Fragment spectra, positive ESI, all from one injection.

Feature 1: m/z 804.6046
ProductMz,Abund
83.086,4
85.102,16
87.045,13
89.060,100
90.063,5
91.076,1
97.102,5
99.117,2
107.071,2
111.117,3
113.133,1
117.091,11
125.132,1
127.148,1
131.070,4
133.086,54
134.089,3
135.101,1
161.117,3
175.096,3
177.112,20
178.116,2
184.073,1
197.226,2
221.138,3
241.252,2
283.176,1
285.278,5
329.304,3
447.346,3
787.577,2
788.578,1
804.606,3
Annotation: Ion C40H86NO14+, likely [M+NH4]+ of C40H82O14; structure open. Eluted at 5.7 min.
Assigned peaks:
83.086 = C6H11+
85.102 = C6H13+
87.045 = C4H7O2+
89.060 = C4H9O2+
97.102 = C7H13+
117.091 = C6H13O2+
131.070 = C6H11O3+
133.086 = C6H13O3+
177.112 = C8H17O4+
285.278 = C18H37O2+
804.606 = precursor
Structure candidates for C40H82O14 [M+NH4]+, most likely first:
CCCCCCCCCCCCCCOCCOCCOCCOCCOCCOCCOCCOCCOCCOCCOCCOCCOCCO, p=0.49
not listed, p=0.51

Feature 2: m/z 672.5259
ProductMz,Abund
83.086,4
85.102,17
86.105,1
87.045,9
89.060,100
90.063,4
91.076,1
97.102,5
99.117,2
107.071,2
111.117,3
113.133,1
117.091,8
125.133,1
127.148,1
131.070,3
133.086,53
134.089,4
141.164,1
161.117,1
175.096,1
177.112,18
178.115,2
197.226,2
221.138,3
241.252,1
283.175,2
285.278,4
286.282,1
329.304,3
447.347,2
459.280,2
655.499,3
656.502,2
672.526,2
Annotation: Ion C34H74NO11+, likely [M+NH4]+ of C34H70O11; structure open. Eluted at 5.7 min.
Assigned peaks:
85.102 = C6H13+
87.045 = C4H7O2+
89.060 = C4H9O2+
97.102 = C7H13+
117.091 = C6H13O2+
133.086 = C6H13O3+
177.112 = C8H17O4+
285.278 = C18H37O2+
672.526 = precursor
Structure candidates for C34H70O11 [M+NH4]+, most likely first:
CCCCCCCCCCCCCCOCCOCCOCCOCCOCCOCCOCCOCCOCCOCCO, p=0.50
not listed, p=0.50

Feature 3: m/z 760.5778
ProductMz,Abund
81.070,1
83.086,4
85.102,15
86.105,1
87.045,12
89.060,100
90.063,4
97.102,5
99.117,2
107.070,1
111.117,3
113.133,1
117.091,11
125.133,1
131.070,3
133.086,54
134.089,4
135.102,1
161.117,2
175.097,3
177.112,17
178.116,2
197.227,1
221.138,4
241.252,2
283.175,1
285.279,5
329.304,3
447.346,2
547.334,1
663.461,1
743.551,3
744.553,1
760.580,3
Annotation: Ion C38H82NO13+, likely [M+NH4]+ of C38H78O13; structure open. Likely class: Organooxygen compounds. Eluted at 5.7 min.
Assigned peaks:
83.086 = C6H11+
85.102 = C6H13+
87.045 = C4H7O2+
89.060 = C4H9O2+
97.102 = C7H13+
117.091 = C6H13O2+
133.086 = C6H13O3+
177.112 = C8H17O4+
285.279 = C18H37O2+
760.580 = precursor
Structure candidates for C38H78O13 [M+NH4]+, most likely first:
CCCCCCCCCCCCCCOCCOCCOCCOCCOCCOCCOCCOCCOCCOCCOCCOCCO, p=0.30
not listed, p=0.70

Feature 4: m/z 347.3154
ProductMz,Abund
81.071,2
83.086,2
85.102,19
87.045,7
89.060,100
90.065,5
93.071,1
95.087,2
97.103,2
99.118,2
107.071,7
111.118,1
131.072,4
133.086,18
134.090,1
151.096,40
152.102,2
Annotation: Ion formula C20H43O4+; adduct and structure open. Likely class: Organooxygen compounds. Eluted at 5.8 min.
Assigned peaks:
85.102 = C6H13+
87.045 = C4H7O2+
107.071 = C4H11O3+
151.096 = C6H15O4+

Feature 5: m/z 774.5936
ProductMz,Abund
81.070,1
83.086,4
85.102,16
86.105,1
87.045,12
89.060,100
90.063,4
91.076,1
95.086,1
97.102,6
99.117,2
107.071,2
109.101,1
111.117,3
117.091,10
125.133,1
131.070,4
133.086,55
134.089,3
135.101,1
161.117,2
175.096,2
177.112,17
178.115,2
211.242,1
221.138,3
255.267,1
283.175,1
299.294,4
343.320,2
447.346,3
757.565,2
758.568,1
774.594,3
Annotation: Ion C39H84NO13+, likely [M+NH4]+ of C39H80O13; structure open. Eluted at 5.8 min.
Assigned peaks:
83.086 = C6H11+
85.102 = C6H13+
87.045 = C4H7O2+
89.060 = C4H9O2+
97.102 = C7H13+
117.091 = C6H13O2+
133.086 = C6H13O3+
177.112 = C8H17O4+
774.594 = precursor
Structure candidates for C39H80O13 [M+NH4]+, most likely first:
CCCCCCCCCCCCCCCOCCOCCOCCOCCOCCOCCOCCOCCOCCOCCOCCOCCO, p=0.49
not listed, p=0.51

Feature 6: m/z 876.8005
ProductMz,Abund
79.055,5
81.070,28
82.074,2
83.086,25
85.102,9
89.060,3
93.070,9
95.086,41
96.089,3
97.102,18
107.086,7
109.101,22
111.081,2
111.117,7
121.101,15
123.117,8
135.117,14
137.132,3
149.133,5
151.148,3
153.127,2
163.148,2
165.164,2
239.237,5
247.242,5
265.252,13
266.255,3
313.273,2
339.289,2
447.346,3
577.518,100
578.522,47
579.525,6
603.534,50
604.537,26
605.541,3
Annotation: triacylglycerol; TG 52:2; C55H102O6; [M+NH4]+. Eluted at 5.9 min.
Assigned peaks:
79.055 = C6H7+
81.070 = C6H9+
83.086 = C6H11+
85.102 = C6H13+
93.070 = C7H9+
95.086 = C7H11+
97.102 = C7H13+
107.086 = C8H11+
109.101 = C8H13+
111.117 = C8H15+
123.117 = C9H15+
135.117 = C10H15+
149.133 = C11H17+
239.237 = C16H31O+
247.242 = C18H31+
265.252 = C18H33O+
577.518 = C37H69O4+
603.534 = C39H71O4+

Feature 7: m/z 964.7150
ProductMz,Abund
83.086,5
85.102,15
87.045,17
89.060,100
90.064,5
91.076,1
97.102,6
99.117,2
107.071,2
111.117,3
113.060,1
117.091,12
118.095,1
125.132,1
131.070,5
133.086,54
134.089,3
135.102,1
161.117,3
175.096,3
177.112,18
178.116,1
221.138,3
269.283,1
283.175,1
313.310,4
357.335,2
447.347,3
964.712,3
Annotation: Ion C48H102NO17+, likely [M+NH4]+ of C48H98O17; structure open. Eluted at 5.9 min.
Assigned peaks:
83.086 = C6H11+
85.102 = C6H13+
87.045 = C4H7O2+
89.060 = C4H9O2+
97.102 = C7H13+
117.091 = C6H13O2+
131.070 = C6H11O3+
133.086 = C6H13O3+
177.112 = C8H17O4+
964.712 = precursor
Structure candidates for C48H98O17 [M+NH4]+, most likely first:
CCCCCCCCCCCCCCCCOCCOCCOCCOCCOCCOCCOCCOCCOCCOCCOCCOCCOCCOCCOCCOCCO, p=0.30
not listed, p=0.70

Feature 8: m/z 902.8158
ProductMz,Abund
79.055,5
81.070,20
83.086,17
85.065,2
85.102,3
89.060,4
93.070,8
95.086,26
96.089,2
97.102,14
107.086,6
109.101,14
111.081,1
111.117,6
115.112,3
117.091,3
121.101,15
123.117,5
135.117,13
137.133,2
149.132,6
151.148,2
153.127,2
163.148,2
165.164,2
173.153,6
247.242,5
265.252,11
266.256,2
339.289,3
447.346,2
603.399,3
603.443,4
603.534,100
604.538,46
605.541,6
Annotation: Level 3: TG 54:3 | C57H104O6 | [M+NH4]+. Eluted at 5.9 min.
Assigned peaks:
79.055 = C6H7+
81.070 = C6H9+
83.086 = C6H11+
93.070 = C7H9+
95.086 = C7H11+
97.102 = C7H13+
107.086 = C8H11+
109.101 = C8H13+
111.117 = C8H15+
123.117 = C9H15+
135.117 = C10H15+
149.132 = C11H17+
173.153 = C10H21O2+
247.242 = C18H31+
265.252 = C18H33O+
603.534 = C39H71O4+

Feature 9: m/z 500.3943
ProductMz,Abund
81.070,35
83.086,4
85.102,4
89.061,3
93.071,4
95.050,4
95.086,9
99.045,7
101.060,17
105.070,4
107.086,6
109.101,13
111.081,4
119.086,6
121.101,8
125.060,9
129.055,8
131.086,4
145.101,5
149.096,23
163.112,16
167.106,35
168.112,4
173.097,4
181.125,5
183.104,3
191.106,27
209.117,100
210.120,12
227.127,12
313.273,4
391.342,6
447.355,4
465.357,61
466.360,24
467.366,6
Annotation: Ion C28H54NO6+, likely [M+NH4]+ of C28H50O6; structure open. Eluted at 6.0 min.
Assigned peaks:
81.070 = C6H9+
85.102 = C6H13+
95.050 = C6H7O+
95.086 = C7H11+
101.060 = C5H9O2+
105.070 = C8H9+
107.086 = C8H11+
109.101 = C8H13+
119.086 = C9H11+
125.060 = C7H9O2+
129.055 = C6H9O3+
131.086 = C10H11+
145.101 = C11H13+
149.096 = C10H13O+
163.112 = C11H15O+
167.106 = C10H15O2+
173.097 = C12H13O+
191.106 = C12H15O2+
209.117 = C12H17O3+
227.127 = C12H19O4+
391.342 = C22H47O5+
465.357 = C28H49O5+

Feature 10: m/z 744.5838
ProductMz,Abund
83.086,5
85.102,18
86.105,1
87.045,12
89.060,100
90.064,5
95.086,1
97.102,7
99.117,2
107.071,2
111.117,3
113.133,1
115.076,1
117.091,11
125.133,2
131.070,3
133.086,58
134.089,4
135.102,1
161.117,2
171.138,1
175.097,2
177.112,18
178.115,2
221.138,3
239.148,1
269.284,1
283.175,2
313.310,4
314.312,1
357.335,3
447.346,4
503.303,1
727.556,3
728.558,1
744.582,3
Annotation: Ion C38H82NO12+, likely [M+NH4]+ of C38H78O12; structure open. Eluted at 6.0 min.
Assigned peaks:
83.086 = C6H11+
85.102 = C6H13+
87.045 = C4H7O2+
89.060 = C4H9O2+
97.102 = C7H13+
117.091 = C6H13O2+
133.086 = C6H13O3+
177.112 = C8H17O4+
313.310 = C20H41O2+
744.582 = precursor
Structure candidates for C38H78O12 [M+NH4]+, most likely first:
CCCCCCCCCCCCCCCCOCCOCCOCCOCCOCCOCCOCCOCCOCCOCCOCCO, p=0.44
not listed, p=0.56

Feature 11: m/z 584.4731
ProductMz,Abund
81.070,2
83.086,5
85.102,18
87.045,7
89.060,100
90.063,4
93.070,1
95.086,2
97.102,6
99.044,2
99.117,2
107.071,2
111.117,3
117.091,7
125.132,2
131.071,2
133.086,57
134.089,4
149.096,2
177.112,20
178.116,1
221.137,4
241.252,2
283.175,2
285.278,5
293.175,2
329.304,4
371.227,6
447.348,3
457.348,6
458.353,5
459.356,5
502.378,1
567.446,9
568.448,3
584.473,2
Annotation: Ion formula C30H66NO9+; adduct and structure open. Likely class: Organooxygen compounds. Eluted at 6.1 min.
Assigned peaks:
83.086 = C6H11+
85.102 = C6H13+
87.045 = C4H7O2+
89.060 = C4H9O2+
97.102 = C7H13+
117.091 = C6H13O2+
133.086 = C6H13O3+
177.112 = C8H17O4+
285.278 = C18H37O2+
371.227 = C16H35O9+
567.446 = C30H63O9+
584.473 = precursor

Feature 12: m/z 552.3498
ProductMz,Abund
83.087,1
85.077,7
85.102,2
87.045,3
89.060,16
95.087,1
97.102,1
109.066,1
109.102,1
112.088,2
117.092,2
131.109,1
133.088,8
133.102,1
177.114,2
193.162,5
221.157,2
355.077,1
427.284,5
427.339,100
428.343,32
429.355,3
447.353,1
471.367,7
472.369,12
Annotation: Not annotated. Eluted at 6.2 min.

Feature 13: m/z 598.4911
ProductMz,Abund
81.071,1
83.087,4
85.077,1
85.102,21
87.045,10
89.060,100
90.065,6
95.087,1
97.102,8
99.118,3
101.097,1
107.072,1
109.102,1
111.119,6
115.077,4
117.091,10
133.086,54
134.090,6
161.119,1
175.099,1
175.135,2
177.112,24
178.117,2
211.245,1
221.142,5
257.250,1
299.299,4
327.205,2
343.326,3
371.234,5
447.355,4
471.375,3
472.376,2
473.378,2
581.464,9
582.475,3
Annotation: Ion formula C31H68NO9+; adduct and structure open. Eluted at 6.3 min.
Assigned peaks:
85.102 = C6H13+
87.045 = C4H7O2+
97.102 = C7H13+
117.091 = C6H13O2+
581.464 = C31H65O9+

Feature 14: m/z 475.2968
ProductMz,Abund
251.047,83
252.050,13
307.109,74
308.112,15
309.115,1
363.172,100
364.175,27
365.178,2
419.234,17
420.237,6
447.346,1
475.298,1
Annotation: Ion C28H44O4P+, likely [M+H]+ of C28H43O4P; structure open. Eluted at 6.4 min.
Assigned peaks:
251.047 = C12H12O4P+
307.109 = C16H20O4P+
363.172 = C20H28O4P+
419.234 = C24H36O4P+
475.298 = precursor
Structure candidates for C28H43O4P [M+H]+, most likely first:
bis(2,4-ditert-butylphenyl) hydrogen phosphate, CC(C)(C)c1ccc(OP(=O)(O)Oc2ccc(C(C)(C)C)cc2C(C)(C)C)c(C(C)(C)C)c1, p=0.30
bis(2,6-ditert-butylphenyl) hydrogen phosphate, CC(C)(C)c1cccc(C(C)(C)C)c1OP(=O)(O)Oc1c(C(C)(C)C)cccc1C(C)(C)C, p=0.07
CC(C)(C)CC(C)(C)c1ccc(OP(=O)(O)Oc2ccc(C(C)(C)CC(C)(C)C)cc2)cc1, p=0.04
bis(3,5-ditert-butylphenyl) hydrogen phosphate, CC(C)(C)c1cc(OP(=O)(O)Oc2cc(C(C)(C)C)cc(C(C)(C)C)c2)cc(C(C)(C)C)c1, p=0.03
not listed, p=0.56

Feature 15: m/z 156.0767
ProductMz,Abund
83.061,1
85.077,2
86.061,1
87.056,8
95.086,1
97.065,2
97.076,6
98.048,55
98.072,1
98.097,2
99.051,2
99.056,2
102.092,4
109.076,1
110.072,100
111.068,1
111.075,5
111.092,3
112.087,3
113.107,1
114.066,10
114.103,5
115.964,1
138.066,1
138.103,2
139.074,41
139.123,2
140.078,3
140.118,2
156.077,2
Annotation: Ion C6H10N3O2+, likely [M+H]+ of C6H9N3O2; structure open. Eluted at 6.7 min.
Assigned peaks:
87.056 = C3H7N2O+
97.076 = C5H9N2+
110.072 = C5H8N3+
114.066 = C4H8N3O+
139.074 = C6H9N3O+•
156.077 = precursor

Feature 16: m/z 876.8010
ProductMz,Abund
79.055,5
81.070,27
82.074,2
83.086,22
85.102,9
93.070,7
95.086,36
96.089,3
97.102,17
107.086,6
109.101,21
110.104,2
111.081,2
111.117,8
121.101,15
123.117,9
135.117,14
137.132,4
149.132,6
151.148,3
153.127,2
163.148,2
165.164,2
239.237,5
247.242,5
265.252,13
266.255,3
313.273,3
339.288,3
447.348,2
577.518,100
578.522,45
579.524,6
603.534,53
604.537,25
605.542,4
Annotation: [M+NH4]+ of TG 52:2, C55H102O6 (rule-based lipid annotation). Eluted at 6.8 min.
Assigned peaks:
79.055 = C6H7+
81.070 = C6H9+
83.086 = C6H11+
85.102 = C6H13+
93.070 = C7H9+
95.086 = C7H11+
97.102 = C7H13+
107.086 = C8H11+
109.101 = C8H13+
111.117 = C8H15+
123.117 = C9H15+
135.117 = C10H15+
149.132 = C11H17+
239.237 = C16H31O+
247.242 = C18H31+
265.252 = C18H33O+
577.518 = C37H69O4+
603.534 = C39H71O4+

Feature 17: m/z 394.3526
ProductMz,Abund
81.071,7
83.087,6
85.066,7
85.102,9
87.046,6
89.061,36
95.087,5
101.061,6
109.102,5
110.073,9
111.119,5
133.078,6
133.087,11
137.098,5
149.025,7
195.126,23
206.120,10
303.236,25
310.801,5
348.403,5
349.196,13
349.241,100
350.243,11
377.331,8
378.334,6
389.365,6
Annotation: Not annotated. Eluted at 7.0 min.

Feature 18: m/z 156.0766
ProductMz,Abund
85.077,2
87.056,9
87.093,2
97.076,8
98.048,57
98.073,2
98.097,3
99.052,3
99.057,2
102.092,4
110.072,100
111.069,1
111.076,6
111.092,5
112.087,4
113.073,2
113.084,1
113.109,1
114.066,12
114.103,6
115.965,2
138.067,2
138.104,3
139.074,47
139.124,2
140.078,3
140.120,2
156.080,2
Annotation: Ion C6H10N3O2+, likely [M+H]+ of C6H9N3O2; structure open. Eluted at 7.0 min.
Assigned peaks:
87.056 = C3H7N2O+
97.076 = C5H9N2+
110.072 = C5H8N3+
114.066 = C4H8N3O+
139.074 = C6H9N3O+•

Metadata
Sample origin: Homo sapiens
MS platform: Q Exactive
Preparation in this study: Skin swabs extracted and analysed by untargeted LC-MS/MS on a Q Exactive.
Material: skin swab
Dataset: MS Person Group 2
Tags: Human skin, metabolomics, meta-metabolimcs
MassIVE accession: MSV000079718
